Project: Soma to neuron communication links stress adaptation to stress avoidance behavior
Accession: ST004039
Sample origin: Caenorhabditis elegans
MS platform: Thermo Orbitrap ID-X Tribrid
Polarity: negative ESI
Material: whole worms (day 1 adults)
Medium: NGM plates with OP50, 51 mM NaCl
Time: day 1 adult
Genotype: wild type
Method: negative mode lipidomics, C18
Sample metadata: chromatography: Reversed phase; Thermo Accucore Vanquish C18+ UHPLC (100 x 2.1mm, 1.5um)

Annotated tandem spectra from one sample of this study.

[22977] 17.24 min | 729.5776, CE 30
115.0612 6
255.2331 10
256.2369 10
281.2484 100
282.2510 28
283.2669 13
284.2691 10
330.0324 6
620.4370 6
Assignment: No annotation.

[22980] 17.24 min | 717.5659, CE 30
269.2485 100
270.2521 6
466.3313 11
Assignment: Unassigned.

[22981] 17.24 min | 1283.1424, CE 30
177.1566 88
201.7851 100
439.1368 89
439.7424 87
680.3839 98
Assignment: No confident match or formula.

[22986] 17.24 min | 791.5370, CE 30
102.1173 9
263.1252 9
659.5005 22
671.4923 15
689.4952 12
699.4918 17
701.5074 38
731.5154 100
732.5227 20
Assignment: Unassigned.

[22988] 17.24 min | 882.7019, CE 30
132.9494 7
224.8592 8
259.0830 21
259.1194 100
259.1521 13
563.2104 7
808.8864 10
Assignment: Unknown.

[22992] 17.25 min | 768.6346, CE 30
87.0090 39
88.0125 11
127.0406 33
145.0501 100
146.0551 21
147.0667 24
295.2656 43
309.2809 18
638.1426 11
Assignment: Not annotated.

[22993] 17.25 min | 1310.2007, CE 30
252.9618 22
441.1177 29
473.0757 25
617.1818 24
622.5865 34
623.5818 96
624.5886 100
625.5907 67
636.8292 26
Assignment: Unassigned.

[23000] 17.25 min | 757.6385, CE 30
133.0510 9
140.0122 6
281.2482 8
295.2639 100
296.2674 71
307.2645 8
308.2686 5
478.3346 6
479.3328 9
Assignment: Not annotated.

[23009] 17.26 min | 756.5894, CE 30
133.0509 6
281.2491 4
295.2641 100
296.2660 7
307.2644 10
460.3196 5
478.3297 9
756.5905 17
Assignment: Composition C43H83NO7P-; not identified further. Class: Glycerophospholipids. Estimated probability 0.98.
Peak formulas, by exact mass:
- 756.5905 C43H83NO7P- precursor
- 478.3297 C24H49NO6P-
- 460.3196 C24H47NO5P-
- 307.2644 C20H35O2-
- 295.2641 C19H35O2-
- 281.2491 C18H33O2-
- 133.0509 C5H9O4-

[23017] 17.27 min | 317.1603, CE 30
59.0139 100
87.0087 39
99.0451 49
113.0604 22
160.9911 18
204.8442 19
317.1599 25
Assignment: Composition C15H25O7-; not identified further. Estimated probability 0.92.
Peak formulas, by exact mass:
- 317.1599 C15H25O7- precursor
- 113.0604 C6H9O2-
- 99.0451 C5H7O2-
- 87.0087 C3H3O3-
- 59.0139 C2H3O2-

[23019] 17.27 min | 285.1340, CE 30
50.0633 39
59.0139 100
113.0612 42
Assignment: Composition C14H21O6-; not identified further. Estimated probability 0.92.
Peak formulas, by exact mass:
- 113.0612 C6H9O2-
- 59.0139 C2H3O2-

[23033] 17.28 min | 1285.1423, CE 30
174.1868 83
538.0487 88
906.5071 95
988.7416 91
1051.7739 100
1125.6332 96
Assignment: No annotation.
